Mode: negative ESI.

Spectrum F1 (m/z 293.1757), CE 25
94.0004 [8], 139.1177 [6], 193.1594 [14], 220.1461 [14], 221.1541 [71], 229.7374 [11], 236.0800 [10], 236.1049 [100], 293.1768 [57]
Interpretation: Ion formula C17H25O4-; adduct and structure open. Estimated probability 1.00. tR 21.7 min.
Fragment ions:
- 193.1594 = C13H21O-
- 220.1461 = C14H20O2-•
- 221.1541 = C14H21O2-
- 236.1049 = C13H16O4-•
- 293.1768 = precursor

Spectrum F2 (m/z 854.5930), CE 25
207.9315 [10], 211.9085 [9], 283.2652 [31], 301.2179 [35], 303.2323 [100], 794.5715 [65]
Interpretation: PC 18:0_20:4, C46H84NO8P, [M+HCOO]-; phosphatidylcholine by its class-specific fragments. tR 21.7 min.
Fragment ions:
- 301.2179 = C20H29O2-
- 303.2323 = C20H31O2-
- 794.5715 = C45H81NO8P-

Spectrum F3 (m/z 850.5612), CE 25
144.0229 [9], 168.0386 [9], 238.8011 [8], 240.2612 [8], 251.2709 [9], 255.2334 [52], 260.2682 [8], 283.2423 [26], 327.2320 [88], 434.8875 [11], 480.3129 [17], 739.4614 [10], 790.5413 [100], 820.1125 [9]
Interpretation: PC 16:0_22:6, C46H80NO8P, [M+HCOO]-; phosphatidylcholine by its class-specific fragments. tR 21.7 min.
Fragment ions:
- 255.2334 = C16H31O2-
- 283.2423 = C21H31-
- 327.2320 = C22H31O2-
- 480.3129 = C30H42NO4-

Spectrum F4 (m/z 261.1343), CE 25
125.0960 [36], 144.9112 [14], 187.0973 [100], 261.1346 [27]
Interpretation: Ion formula C12H21O6-; adduct and structure open. Estimated probability 0.95. tR 21.7 min.
Fragment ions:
- 187.0973 = C9H15O4-
- 261.1346 = precursor

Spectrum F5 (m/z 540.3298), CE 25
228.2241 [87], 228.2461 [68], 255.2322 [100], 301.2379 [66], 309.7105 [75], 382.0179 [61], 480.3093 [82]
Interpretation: [M+HCOO]- of LPC 16:0, C24H50NO7P (rule-based lipid annotation). tR 21.8 min.
Fragment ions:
- 255.2322 = C16H31O2-
- 301.2379 = C17H33O4-
- 480.3093 = C23H47NO7P-

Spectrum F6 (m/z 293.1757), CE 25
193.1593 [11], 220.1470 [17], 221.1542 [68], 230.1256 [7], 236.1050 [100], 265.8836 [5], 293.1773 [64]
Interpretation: Ion formula C17H25O4-; adduct and structure open. Estimated probability 1.00. tR 21.8 min.
Fragment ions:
- 193.1593 = C13H21O-
- 220.1470 = C14H20O2-•
- 221.1542 = C14H21O2-
- 236.1050 = C13H16O4-•
- 293.1773 = precursor

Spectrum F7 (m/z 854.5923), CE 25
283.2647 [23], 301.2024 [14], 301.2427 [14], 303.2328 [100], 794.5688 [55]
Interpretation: Level 3: PC 18:0_20:4 | C46H84NO8P | [M+HCOO]-. tR 21.8 min.
Fragment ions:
- 283.2647 = C18H35O2-
- 301.2024 = C16H29O5-
- 303.2328 = C20H31O2-
- 794.5688 = C45H81NO8P-

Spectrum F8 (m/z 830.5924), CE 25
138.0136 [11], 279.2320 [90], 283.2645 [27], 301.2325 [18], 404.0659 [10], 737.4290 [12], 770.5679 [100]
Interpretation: phosphatidylcholine; PC 18:0_18:2; C44H84NO8P; [M+HCOO]-. tR 21.8 min.
Fragment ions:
- 279.2320 = C18H31O2-
- 283.2645 = C18H35O2-
- 770.5679 = C43H81NO8P-

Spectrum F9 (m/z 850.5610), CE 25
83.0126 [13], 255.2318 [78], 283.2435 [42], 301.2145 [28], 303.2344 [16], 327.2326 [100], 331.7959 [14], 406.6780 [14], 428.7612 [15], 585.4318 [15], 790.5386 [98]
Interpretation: Lipid: PC 16:0_22:6 (C46H80NO8P, [M+HCOO]-). tR 21.9 min.
Fragment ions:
- 255.2318 = C16H31O2-
- 283.2435 = C21H31-
- 327.2326 = C22H31O2-
- 585.4318 = C36H60NO3P-•
- 790.5386 = C45H77NO8P-

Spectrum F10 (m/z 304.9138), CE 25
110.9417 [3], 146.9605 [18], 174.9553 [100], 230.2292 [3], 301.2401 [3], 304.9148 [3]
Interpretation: No confident match or formula. tR 21.9 min.

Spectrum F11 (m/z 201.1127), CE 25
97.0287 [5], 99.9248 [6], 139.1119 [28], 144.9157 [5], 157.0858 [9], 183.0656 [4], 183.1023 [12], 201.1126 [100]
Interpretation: Ion formula C10H17O4-; adduct and structure open. Likely class: Fatty Acyls. Estimated probability 0.92. tR 21.9 min.
Fragment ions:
- 97.0287 = C5H5O2-
- 139.1119 = C9H15O-
- 183.1023 = C10H15O3-
- 201.1126 = precursor

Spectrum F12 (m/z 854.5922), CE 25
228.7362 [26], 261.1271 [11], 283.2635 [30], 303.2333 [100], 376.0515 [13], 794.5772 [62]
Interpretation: [M+HCOO]- of PC 38:4, C46H84NO8P. Estimated probability 0.94. tR 22.0 min.
Fragment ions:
- 283.2635 = C18H35O2-
- 303.2333 = C20H31O2-

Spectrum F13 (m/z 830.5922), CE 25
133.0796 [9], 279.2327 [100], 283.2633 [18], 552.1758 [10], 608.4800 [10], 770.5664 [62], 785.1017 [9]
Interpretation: phosphatidylcholine; PC 18:0_18:2; C44H84NO8P; [M+HCOO]-. Double-bond positions are not determined. tR 22.0 min.
Fragment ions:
- 279.2327 = C18H31O2-
- 283.2633 = C18H35O2-
- 608.4800 = C36H67NO4P-

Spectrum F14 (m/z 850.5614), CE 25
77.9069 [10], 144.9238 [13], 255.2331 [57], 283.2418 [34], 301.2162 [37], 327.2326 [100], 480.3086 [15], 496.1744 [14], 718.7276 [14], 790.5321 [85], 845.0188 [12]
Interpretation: [M+HCOO]- of PC 38:6, C46H80NO8P. Estimated probability 0.95. tR 22.0 min.
Fragment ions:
- 255.2331 = C16H31O2-
- 301.2162 = C20H29O2-
- 327.2326 = C22H31O2-
- 480.3086 = C23H47NO7P-
- 496.1744 = C23H31NO9P-

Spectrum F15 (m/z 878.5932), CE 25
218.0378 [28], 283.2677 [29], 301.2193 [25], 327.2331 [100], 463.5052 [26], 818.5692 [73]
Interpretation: Likely formula C48H84NO8P ([M+HCOO]-, ion C49H85NO10P-). Likely class: Glycerophospholipids. Estimated probability 0.92. tR 22.0 min.
Fragment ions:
- 327.2331 = C22H31O2-
- 818.5692 = C47H81NO8P-

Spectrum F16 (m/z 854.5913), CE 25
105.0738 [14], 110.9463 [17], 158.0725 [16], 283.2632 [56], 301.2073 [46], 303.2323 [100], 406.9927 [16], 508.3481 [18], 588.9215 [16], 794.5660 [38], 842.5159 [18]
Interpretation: phosphatidylcholine; PC 18:0_20:4; C46H84NO8P; [M+HCOO]-. tR 22.1 min.
Fragment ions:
- 283.2632 = C18H35O2-
- 303.2323 = C20H31O2-

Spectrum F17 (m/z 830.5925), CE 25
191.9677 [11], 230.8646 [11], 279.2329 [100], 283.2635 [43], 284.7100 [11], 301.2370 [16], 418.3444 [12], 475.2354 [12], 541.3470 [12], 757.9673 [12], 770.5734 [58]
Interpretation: Lipid: PC 18:0_18:2 (C44H84NO8P, [M+HCOO]-). tR 22.1 min.
Fragment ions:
- 279.2329 = C18H31O2-
- 283.2635 = C18H35O2-
- 418.3444 = C23H49NO3P-

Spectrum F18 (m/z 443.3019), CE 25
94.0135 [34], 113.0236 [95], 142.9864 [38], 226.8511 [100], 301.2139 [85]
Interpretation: Not annotated. tR 22.1 min.

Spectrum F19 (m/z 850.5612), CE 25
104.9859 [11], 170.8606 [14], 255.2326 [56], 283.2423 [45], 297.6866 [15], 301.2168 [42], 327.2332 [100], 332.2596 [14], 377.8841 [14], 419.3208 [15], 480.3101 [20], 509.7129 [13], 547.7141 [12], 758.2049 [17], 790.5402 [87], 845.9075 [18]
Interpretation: phosphatidylcholine; PC 16:0_22:6; C46H80NO8P; [M+HCOO]-. tR 22.1 min.
Fragment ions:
- 255.2326 = C16H31O2-
- 283.2423 = C21H31-
- 301.2168 = C20H29O2-
- 327.2332 = C22H31O2-
- 332.2596 = C21H34NO2-
- 480.3101 = C23H47NO7P-
- 790.5402 = C45H77NO8P-

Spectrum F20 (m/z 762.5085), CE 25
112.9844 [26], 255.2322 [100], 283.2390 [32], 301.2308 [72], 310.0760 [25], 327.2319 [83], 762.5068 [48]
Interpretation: Likely formula C43H74NO8P ([M-H]-, ion C43H73NO8P-). Likely class: Glycerophospholipids. Estimated probability 0.96. tR 22.1 min.
Fragment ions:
- 255.2322 = C16H31O2-
- 310.0760 = C18H15O3P-•
- 327.2319 = C22H31O2-
- 762.5068 = precursor

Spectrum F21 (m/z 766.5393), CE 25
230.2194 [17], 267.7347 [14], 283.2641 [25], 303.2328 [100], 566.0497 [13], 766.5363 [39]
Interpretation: [M-H]- of PE 38:4, C43H78NO8P. Estimated probability 0.91. tR 22.1 min.
Fragment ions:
- 283.2641 = C18H35O2-
- 303.2328 = C20H31O2-
- 766.5363 = precursor

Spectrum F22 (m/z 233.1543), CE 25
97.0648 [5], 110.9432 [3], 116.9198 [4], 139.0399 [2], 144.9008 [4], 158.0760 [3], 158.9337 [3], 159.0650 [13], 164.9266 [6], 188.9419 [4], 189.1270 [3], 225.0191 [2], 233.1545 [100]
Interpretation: No confident match or formula. tR 22.1 min.

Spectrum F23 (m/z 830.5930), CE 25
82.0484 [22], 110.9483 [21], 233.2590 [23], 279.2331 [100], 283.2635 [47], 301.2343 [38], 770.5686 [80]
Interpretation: PC 18:0_18:2, C44H84NO8P, [M+HCOO]-; phosphatidylcholine by its class-specific fragments. tR 22.2 min.
Fragment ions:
- 279.2331 = C18H31O2-
- 283.2635 = C18H35O2-
- 770.5686 = C43H81NO8P-

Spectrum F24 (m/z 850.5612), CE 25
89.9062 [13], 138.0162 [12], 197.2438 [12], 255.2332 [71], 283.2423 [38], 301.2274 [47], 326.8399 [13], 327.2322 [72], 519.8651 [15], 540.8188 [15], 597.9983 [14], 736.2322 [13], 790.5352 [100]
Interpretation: Lipid: PC 16:0_22:6 (C46H80NO8P, [M+HCOO]-). tR 22.2 min.
Fragment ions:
- 255.2332 = C16H31O2-
- 283.2423 = C21H31-
- 327.2322 = C22H31O2-

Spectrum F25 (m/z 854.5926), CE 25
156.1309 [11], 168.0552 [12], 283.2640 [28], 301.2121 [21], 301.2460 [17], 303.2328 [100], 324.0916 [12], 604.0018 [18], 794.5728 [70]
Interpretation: Level 3: PC 18:0_20:4 | C46H84NO8P | [M+HCOO]-. tR 22.2 min.
Fragment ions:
- 283.2640 = C18H35O2-
- 303.2328 = C20H31O2-
- 324.0916 = C19H17O3P-•

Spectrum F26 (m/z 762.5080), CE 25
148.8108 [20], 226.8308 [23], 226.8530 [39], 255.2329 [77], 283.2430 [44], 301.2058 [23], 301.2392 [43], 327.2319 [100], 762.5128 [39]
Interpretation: Likely formula C43H74NO8P ([M-H]-, ion C43H73NO8P-). Likely class: Glycerophospholipids. Estimated probability 0.94. tR 22.2 min.
Fragment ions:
- 255.2329 = C16H31O2-
- 283.2430 = C21H31-
- 327.2319 = C22H31O2-
- 762.5128 = precursor

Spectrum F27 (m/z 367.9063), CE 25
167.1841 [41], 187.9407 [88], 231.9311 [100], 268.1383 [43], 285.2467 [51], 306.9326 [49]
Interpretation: Unassigned. tR 22.3 min.

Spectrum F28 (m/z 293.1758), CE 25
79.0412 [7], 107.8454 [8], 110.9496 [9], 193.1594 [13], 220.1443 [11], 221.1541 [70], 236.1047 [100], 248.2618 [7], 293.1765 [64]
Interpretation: Ion formula C17H25O4-; adduct and structure open. Estimated probability 1.00. tR 22.3 min.
Fragment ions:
- 193.1594 = C13H21O-
- 221.1541 = C14H21O2-
- 236.1047 = C13H16O4-•
- 293.1765 = precursor

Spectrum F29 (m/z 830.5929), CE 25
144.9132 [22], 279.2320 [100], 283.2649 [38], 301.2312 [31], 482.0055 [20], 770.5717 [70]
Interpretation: Lipid: PC 18:0_18:2 (C44H84NO8P, [M+HCOO]-). tR 22.3 min.
Fragment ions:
- 279.2320 = C18H31O2-
- 283.2649 = C18H35O2-
- 770.5717 = C43H81NO8P-

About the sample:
Species: Mus musculus
MS platform: Thermo Q Exactive Plus Orbitrap
Preparation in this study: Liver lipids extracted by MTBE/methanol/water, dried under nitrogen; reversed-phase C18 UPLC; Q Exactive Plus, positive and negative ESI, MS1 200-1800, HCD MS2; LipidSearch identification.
Sample metadata: material: liver; method: negative mode, reversed phase C18; time: 3 h NAC; genotype: wild type; treatment: 24 h fasting then N-acetylcysteine
Data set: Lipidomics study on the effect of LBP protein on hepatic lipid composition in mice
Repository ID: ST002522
